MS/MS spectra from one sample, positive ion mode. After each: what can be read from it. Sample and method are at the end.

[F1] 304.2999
91.0542: 40 "C7H7+", 212.2375: 24 "C14H30N+ (loss of C7H8)", 304.2999: 100 "precursor"
ID: [M]+ of C21H38N: Benzododecinium, CCCCCCCCCCCC[N+](C)(C)Cc1ccccc1, or an isomer much like it. Estimated probability 0.97.
Candidates for C21H38N [M]+, with the chance of each: Benzododecinium, CCCCCCCCCCCC[N+](C)(C)Cc1ccccc1 0.97; other 0.03

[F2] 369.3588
81.0698: 1 "C6H9+", 86.0965: 11 "C5H12N+", 95.0855: 1 "C7H11+"
97.0763: 1 "C5H9N2+", 101.1384: 1, 111.0916: 3 "C6H11N2+"
114.1027: 5 "C5H12N3+", 115.0869: 1 "C5H11N2O+", 125.8668: 1
128.1185: 5 "C6H14N3+", 129.1025: 14 "C6H13N2O+", 282.0979: 1
309.3270: 5 "C20H41N2+ (loss of CH4N2O)", 310.3106: 16 "C20H40NO+ (loss of CH5N3)", 318.3829: 1
324.3268: 2, 327.3387: 2 "C20H43N2O+ (loss of CH2N2)", 345.2403: 1
352.3313: 11, 369.3587: 100 "precursor"
ID: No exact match. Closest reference: a known compound, CCCCCCCCCCCCCCC(=O)NCCCCN=C(N)N ([M+H]+ 355.3431), shifted by +14.0157 (+CH2). Formula C21H44N4O, [M+H]+. Reads as one more CH2 (methylated form or homolog). The scaffold is a hypothesis.

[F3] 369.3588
83.0857: 1 "C6H11+", 86.0966: 4 "C5H12N+", 95.0854: 2 "C7H11+"
97.0759: 2 "C5H9N2+", 114.1029: 12 "C5H12N3+", 115.0866: 2 "C5H11N2O+"
128.1184: 3 "C6H14N3+", 129.1025: 5 "C6H13N2O+", 309.3271: 11 "C20H41N2+ (loss of CH4N2O)"
310.3105: 22 "C20H40NO+ (loss of CH5N3)", 324.3246: 2, 327.3381: 2 "C20H43N2O+ (loss of CH2N2)"
352.3320: 15 "C21H42N3O+ (loss of NH3)", 369.3586: 100 "precursor"
ID: Ion C21H45N4O+, likely [M+H]+ of C21H44N4O; structure open. Estimated probability 0.95.
Candidates for C21H44N4O [M+H]+, with the chance of each: N-[4-(diaminomethylideneamino)butyl]hexadecanamide, CCCCCCCCCCCCCCCC(=O)NCCCCN=C(N)N 0.18; other 0.82

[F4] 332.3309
91.0542: 35 "C7H7+", 149.0599: 4, 240.2686: 21 "C16H34N+ (loss of C7H8)"
332.3311: 100 "precursor"
ID: Ion formula C23H42N+; adduct and structure open. Estimated probability 1.00.

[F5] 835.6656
86.0965: 53 "C5H12N+", 125.0000: 5, 146.9819: 30 "C2H5NaO4P+"
184.0736: 100, 185.0774: 12, 652.6009: 56 "C42H79NNaO2+"
776.5931: 41 "C44H84NNaO6P+ (loss of C3H9N)", 835.6683: 15 "precursor"
ID: Ion formula C47H93N2NaO6P+; adduct and structure open. Estimated probability 0.92.

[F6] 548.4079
81.0700: 6 "C6H9+", 83.0857: 5 "C6H11+", 84.0809: 5 "C5H10N+"
95.0856: 7 "C7H11+", 98.9842: 6 "H4O4P+", 155.0105: 11 "C3H8O5P+"
376.3938: 100 "C26H50N+", 394.4043: 67 "C26H52NO+", 474.3705: 9 "C26H53NO4P+ (loss of C3H6O2)"
507.2731: 5, 530.3978: 36, 548.4083: 46 "precursor"
ID: Level 3: related to LPE O-18:2, with +C6H12 (+84.0939 Da). Formula C29H58NO6P, [M+H]+. Reads as C6H12 more (longer chain). The scaffold is a hypothesis.

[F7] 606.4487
86.0965: 19 "C5H12N+", 104.1071: 81 "C5H14NO+", 125.0001: 8 "C2H6O4P+"
184.0737: 100 "C5H15NO4P+", 588.4381: 8 "C32H63NO6P+ (loss of H2O)", 606.4503: 23 "precursor"
ID: lysophosphatidylcholine; LPC 24:1; C32H64NO7P; [M+H]+.

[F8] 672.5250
83.0856: 5 "C6H11+", 85.1013: 38 "C6H13+", 87.0442: 18 "C4H7O2+"
89.0597: 100 "C4H9O2+", 97.1014: 10 "C7H13+", 99.1170: 5 "C7H15+"
111.1169: 7 "C8H15+", 117.0912: 26 "C6H13O2+", 133.0862: 37 "C6H13O3+"
161.1173: 5 "C8H17O3+", 177.1125: 18 "C8H17O4+", 221.1384: 4 "C10H21O5+"
257.2476: 11 "C16H33O2+", 301.2729: 5
ID: Ion C34H74NO11+, likely [M+NH4]+ of C34H70O11; structure open. Estimated probability 0.96.

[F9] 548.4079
81.0701: 6 "C6H9+", 83.0856: 4 "C6H11+", 84.0808: 5 "C5H10N+"
95.0855: 7 "C7H11+", 98.9842: 6 "H4O4P+", 155.0106: 11 "C3H8O5P+"
376.3939: 100 "C26H50N+", 394.4044: 70 "C26H52NO+", 474.3690: 8
530.3984: 34, 548.4081: 48 "precursor"
ID: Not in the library, but it fragments like LPE O-18:2 offset by +84.0939 = +C6H12. So [M+H]+ of C29H58NO6P. Reads as C6H12 more (longer chain).

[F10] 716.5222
79.0544: 4 "C6H7+", 81.0700: 24 "C6H9+", 83.0857: 18 "C6H11+"
86.0964: 6 "C5H12N+", 89.0596: 9, 93.0698: 8 "C7H9+"
95.0855: 28 "C7H11+", 97.1014: 16 "C7H13+", 107.0857: 7 "C8H11+"
109.1015: 15 "C8H13+", 111.1169: 6 "C8H15+", 121.1015: 18 "C9H13+"
123.1170: 7 "C9H15+", 135.1172: 14 "C10H15+", 149.1328: 7 "C11H17+"
184.0737: 63 "C5H15NO4P+", 237.2212: 7 "C16H29O+", 280.2635: 6 "C18H34NO+"
561.4877: 57 "C36H65O4+", 575.5035: 100 "C37H67O4+"
ID: Ion formula C39H75NO8P+; adduct and structure open. Estimated probability 1.00.

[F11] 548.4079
81.0700: 7 "C6H9+", 83.0856: 5 "C6H11+", 84.0809: 6 "C5H10N+"
95.0855: 6 "C7H11+", 97.1011: 5 "C7H13+", 98.9842: 7 "H4O4P+"
155.0106: 14 "C3H8O5P+", 173.0212: 5, 184.0733: 7
376.3939: 100 "C26H50N+", 394.4042: 68 "C26H52NO+", 474.3696: 7 "C26H53NO4P+ (loss of C3H6O2)"
530.3989: 35, 548.4085: 48 "precursor"
ID: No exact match. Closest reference: LPE O-18:2 ([M+H]+ 464.3136), shifted by +84.0939 (+C6H12). So [M+H]+ of C29H58NO6P. Likely change: C6H12 more (longer chain). The formula is firmer than the structure.

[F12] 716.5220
79.0545: 6 "C6H7+", 81.0700: 29 "C6H9+", 83.0857: 17 "C6H11+"
85.1013: 4 "C6H13+", 86.0965: 6 "C5H12N+", 89.0597: 9
93.0698: 8 "C7H9+", 95.0856: 32 "C7H11+", 97.1013: 16 "C7H13+"
107.0855: 8 "C8H11+", 109.1013: 14 "C8H13+", 111.1169: 6 "C8H15+"
121.1012: 17 "C9H13+", 123.1170: 8 "C9H15+", 133.0862: 6
135.1169: 13 "C10H15+", 149.1324: 6 "C11H17+", 184.0736: 46 "C5H15NO4P+"
237.2216: 5 "C16H29O+", 280.2628: 5, 561.4879: 62 "C36H65O4+"
575.5035: 100 "C37H67O4+"
ID: Ion formula C39H75NO8P+; adduct and structure open. Likely class: Glycerophospholipids. Estimated probability 1.00.

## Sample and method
Acquired on: Q Exactive
Preparation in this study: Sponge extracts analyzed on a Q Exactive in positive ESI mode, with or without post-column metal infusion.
Study design: Sponge extracts were analyzed by LC-MS in positive mode to look for halogenated metabolites. Samples were run without metal infusion and with post-column infusion of calcium, vanadium and magnesium or of iron, copper and zinc to detect metal adducts.
Method: positive mode, V/Ca/Mg infusion
Material: sponge extract
Title: 06102022 QE pos-mode
Tags: sponge, metal, halogen
MassIVE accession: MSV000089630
